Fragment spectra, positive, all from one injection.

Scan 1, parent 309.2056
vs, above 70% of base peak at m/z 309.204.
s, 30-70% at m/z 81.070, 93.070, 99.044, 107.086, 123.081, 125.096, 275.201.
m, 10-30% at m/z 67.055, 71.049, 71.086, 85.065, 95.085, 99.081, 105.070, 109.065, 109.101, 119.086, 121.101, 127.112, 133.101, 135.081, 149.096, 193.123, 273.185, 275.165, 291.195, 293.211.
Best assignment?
No confident match or formula. Observed at 4.3 min.

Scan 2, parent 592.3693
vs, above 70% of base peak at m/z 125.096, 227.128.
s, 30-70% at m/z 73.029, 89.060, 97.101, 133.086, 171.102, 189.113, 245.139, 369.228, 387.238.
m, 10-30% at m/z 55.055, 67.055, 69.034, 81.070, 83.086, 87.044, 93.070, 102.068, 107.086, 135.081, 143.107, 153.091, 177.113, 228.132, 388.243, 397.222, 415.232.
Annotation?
Ion C29H54NO11+, likely [M+NH4]+ of C29H50O11; structure open. Observed at 4.7 min.
Annotated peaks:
- 55.055 C4H7+
- 67.055 C5H7+
- 69.034 C4H5O+
- 73.029 C3H5O2+
- 81.070 C6H9+
- 83.086 C6H11+
- 87.044 C4H7O2+
- 89.060 C4H9O2+
- 93.070 C7H9+
- 97.101 C7H13+
- 107.086 C8H11+
- 125.096 C8H13O+
- 133.086 C6H13O3+
- 135.081 C9H11O+
- 143.107 C8H15O2+
- 153.091 C9H13O2+
- 171.102 C9H15O3+
- 177.113 C8H17O4+
- 189.113 C9H17O4+
- 227.128 C12H19O4+
- 245.139 C12H21O5+
- 369.228 C20H33O6+
- 387.238 C20H35O7+
- 415.232 C21H35O8+ (C8H19NO3 lost)

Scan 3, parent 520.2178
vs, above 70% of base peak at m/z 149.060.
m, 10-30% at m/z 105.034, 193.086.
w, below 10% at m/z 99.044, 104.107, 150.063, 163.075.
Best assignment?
Ion C26H34NO10+, likely [M+NH4]+ of C26H30O10; structure open. Likely class: Benzene and substituted derivatives. Observed at 5.1 min.
Structure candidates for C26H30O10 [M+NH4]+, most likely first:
- 0.23 O=C(CCC(=O)OCCOCCOC(=O)c1ccccc1)OCCOCCOC(=O)c1ccccc1 (in silico)
- 0.77 other
Annotated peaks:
- 99.044 C5H7O2+
- 105.034 C7H5O+
- 149.060 C9H9O2+
- 163.075 C10H11O2+
- 193.086 C11H13O3+

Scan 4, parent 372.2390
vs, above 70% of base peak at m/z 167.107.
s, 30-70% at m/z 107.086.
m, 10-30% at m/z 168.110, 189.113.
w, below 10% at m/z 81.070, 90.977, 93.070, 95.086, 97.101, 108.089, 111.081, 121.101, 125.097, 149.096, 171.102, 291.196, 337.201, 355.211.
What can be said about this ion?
Ion C19H34NO6+, likely [M+NH4]+ of C19H30O6; structure open. Observed at 4.3 min.
Annotated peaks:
- 93.070 C7H9+
- 107.086 C8H11+
- 121.101 C9H13+
- 125.097 C8H13O+
- 149.096 C10H13O+
- 167.107 C10H15O2+
- 171.102 C9H15O3+
- 189.113 C9H17O4+ (C10H17NO2 lost)
- 355.211 C19H31O6+ (NH3 lost)

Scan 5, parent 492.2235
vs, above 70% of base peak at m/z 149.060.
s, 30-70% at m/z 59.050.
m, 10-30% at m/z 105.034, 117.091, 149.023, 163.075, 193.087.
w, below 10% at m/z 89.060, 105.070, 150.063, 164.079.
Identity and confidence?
Ion C25H34NO9+, likely [M+NH4]+ of C25H30O9; structure open. Likely class: Benzene and substituted derivatives. Observed at 4.7 min.
Annotated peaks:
- 59.050 C3H7O+
- 89.060 C4H9O2+
- 105.034 C7H5O+
- 105.070 C8H9+
- 117.091 C6H13O2+
- 149.023 C8H5O3+
- 149.060 C9H9O2+
- 163.075 C10H11O2+
- 193.087 C11H13O3+

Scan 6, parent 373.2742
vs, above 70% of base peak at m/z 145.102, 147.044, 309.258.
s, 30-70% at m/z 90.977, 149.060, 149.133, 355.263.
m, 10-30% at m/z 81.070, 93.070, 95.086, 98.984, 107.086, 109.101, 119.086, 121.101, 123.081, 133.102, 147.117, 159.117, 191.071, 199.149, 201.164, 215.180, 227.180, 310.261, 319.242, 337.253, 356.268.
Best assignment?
Ion formula C24H37O3+; adduct and structure open. Likely class: Steroids and steroid derivatives. Observed at 4.7 min.
Annotated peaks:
- 81.070 C6H9+
- 93.070 C7H9+
- 95.086 C7H11+
- 107.086 C8H11+
- 109.101 C8H13+
- 119.086 C9H11+
- 121.101 C9H13+
- 133.102 C10H13+
- 145.102 C11H13+
- 147.044 C9H7O2+
- 147.117 C11H15+
- 149.060 C9H9O2+
- 149.133 C11H17+
- 159.117 C12H15+
- 191.071 C11H11O3+ (C13H26 lost)
- 199.149 C15H19+ (C9H18O3 lost)
- 201.164 C15H21+ (C9H16O3 lost)
- 215.180 C16H23+ (C8H14O3 lost)
- 227.180 C17H23+ (C7H14O3 lost)
- 309.258 C23H33+ (CH2O2 + H2O lost)
- 319.242 C24H31+ (3 H2O lost)
- 337.253 C24H33O+ (2 H2O lost)
- 355.263 C24H35O2+ (H2O lost)

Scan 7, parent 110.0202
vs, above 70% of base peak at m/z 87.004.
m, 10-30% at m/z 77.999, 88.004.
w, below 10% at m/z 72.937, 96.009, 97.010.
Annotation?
Not annotated. Observed at 5.1 min.

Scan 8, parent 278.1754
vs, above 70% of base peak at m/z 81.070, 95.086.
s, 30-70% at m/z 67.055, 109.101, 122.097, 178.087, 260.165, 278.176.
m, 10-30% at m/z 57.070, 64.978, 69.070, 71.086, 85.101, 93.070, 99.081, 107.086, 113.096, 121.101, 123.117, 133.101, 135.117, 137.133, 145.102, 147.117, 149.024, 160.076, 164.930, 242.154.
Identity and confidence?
Ion formula probably C16H24NO3+. Another ion of the same compound would help confirm this. Observed at 4.8 min.
Annotated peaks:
- 57.070 C4H9+
- 67.055 C5H7+
- 69.070 C5H9+
- 71.086 C5H11+
- 81.070 C6H9+ (C10H15NO3 lost)
- 85.101 C6H13+ (C10H11NO3 lost)
- 93.070 C7H9+ (C9H15NO3 lost)
- 95.086 C7H11+ (C9H13NO3 lost)
- 99.081 C6H11O+ (C10H13NO2 lost)
- 107.086 C8H11+ (C8H13NO3 lost)
- 109.101 C8H13+ (C8H11NO3 lost)
- 113.096 C7H13O+ (C9H11NO2 lost)
- 121.101 C9H13+ (C7H11NO3 lost)
- 122.097 C8H12N+ (C8H12O3 lost)
- 123.117 C9H15+ (C7H9NO3 lost)
- 133.101 C10H13+ (C6H11NO3 lost)
- 135.117 C10H15+ (C6H9NO3 lost)
- 137.133 C10H17+ (C6H7NO3 lost)
- 145.102 C11H13+ (C5H11NO3 lost)
- 147.117 C11H15+ (C5H9NO3 lost)
- 149.024 C8H5O3+ (C8H19N lost)
- 160.076 C10H10NO+ (C6H14O2 lost)
- 178.087 C10H12NO2+ (C6H12O lost)
- 242.154 C16H20NO+ (2 H2O lost)
- 260.165 C16H22NO2+ (H2O lost)
- 278.176 C16H24NO3+ precursor

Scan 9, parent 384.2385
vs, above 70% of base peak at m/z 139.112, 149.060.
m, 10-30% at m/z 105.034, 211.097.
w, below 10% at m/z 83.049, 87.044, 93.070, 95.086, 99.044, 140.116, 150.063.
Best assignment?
Ion C20H34NO6+, likely [M+NH4]+ of C20H30O6; structure open. Likely class: Benzene and substituted derivatives. Observed at 4.9 min.
Annotated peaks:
- 83.049 C5H7O+
- 93.070 C7H9+
- 95.086 C7H11+
- 105.034 C7H5O+
- 139.112 C9H15O+
- 149.060 C9H9O2+
- 211.097 C11H15O4+ (C9H19NO2 lost)

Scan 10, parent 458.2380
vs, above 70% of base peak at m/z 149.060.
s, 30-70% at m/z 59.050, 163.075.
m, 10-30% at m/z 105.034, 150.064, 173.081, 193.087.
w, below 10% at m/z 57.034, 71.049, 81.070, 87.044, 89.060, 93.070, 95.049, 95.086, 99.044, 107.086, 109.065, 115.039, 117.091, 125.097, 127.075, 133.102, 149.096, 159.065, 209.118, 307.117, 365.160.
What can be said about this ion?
Ion C22H36NO9+, likely [M+NH4]+ of C22H32O9; structure open. Likely class: Benzene and substituted derivatives. Observed at 4.4 min.
Annotated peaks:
- 59.050 C3H7O+
- 81.070 C6H9+
- 89.060 C4H9O2+
- 95.086 C7H11+
- 99.044 C5H7O2+
- 105.034 C7H5O+
- 107.086 C8H11+
- 109.065 C7H9O+
- 115.039 C5H7O3+
- 117.091 C6H13O2+
- 125.097 C8H13O+
- 149.060 C9H9O2+
- 149.096 C10H13O+
- 159.065 C7H11O4+
- 163.075 C10H11O2+
- 173.081 C8H13O4+
- 193.087 C11H13O3+

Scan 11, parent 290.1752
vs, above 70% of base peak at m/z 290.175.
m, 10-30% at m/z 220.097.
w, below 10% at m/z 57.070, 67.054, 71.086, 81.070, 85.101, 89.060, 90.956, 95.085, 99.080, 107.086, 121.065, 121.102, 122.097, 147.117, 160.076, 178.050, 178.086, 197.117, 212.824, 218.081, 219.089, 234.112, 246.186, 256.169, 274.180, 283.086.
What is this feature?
Ion formula C17H24NO3+; adduct and structure open. Observed at 5.2 min.
Annotated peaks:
- 57.070 C4H9+
- 67.054 C5H7+
- 71.086 C5H11+
- 81.070 C6H9+
- 85.101 C6H13+
- 95.085 C7H11+ (C10H13NO3 lost)
- 99.080 C6H11O+ (C11H13NO2 lost)
- 107.086 C8H11+ (C9H13NO3 lost)
- 121.065 C8H9O+ (C9H15NO2 lost)
- 121.102 C9H13+ (C8H11NO3 lost)
- 122.097 C8H12N+ (C9H12O3 lost)
- 147.117 C11H15+ (C6H9NO3 lost)
- 160.076 C10H10NO+ (C7H14O2 lost)
- 178.050 C9H8NO3+ (C8H16 lost)
- 178.086 C10H12NO2+ (C7H12O lost)
- 197.117 C11H17O3+ (C6H7N lost)
- 218.081 C12H12NO3+ (C5H12 lost)
- 219.089 C12H13NO3+•
- 220.097 C12H14NO3+ (C5H10 lost)
- 246.186 C16H24NO+ (CO2 lost)
- 290.175 C17H24NO3+ precursor

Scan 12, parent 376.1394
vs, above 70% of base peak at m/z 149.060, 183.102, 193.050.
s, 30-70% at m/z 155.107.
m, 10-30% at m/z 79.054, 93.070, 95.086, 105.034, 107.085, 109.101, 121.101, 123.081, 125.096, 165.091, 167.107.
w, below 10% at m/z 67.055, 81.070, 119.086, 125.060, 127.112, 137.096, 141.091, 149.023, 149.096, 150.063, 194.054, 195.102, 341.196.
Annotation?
Ion formula C19H22NO7+; adduct and structure open. Likely class: Benzene and substituted derivatives. Observed at 4.3 min.
Annotated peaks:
- 67.055 C5H7+
- 79.054 C6H7+
- 81.070 C6H9+
- 93.070 C7H9+
- 95.086 C7H11+
- 105.034 C7H5O+
- 107.085 C8H11+
- 109.101 C8H13+
- 119.086 C9H11+
- 121.101 C9H13+
- 125.060 C7H9O2+
- 125.096 C8H13O+
- 127.112 C8H15O+
- 137.096 C9H13O+
- 141.091 C8H13O2+
- 149.023 C8H5O3+
- 149.060 C9H9O2+
- 149.096 C10H13O+
- 155.107 C9H15O2+
- 165.091 C10H13O2+
- 167.107 C10H15O2+
- 183.102 C10H15O3+ (C9H7NO4 lost)
- 193.050 C10H9O4+ (C9H13NO3 lost)
- 195.102 C11H15O3+ (C8H7NO4 lost)

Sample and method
Organism: Homo sapiens
Instrument: Q Exactive
Study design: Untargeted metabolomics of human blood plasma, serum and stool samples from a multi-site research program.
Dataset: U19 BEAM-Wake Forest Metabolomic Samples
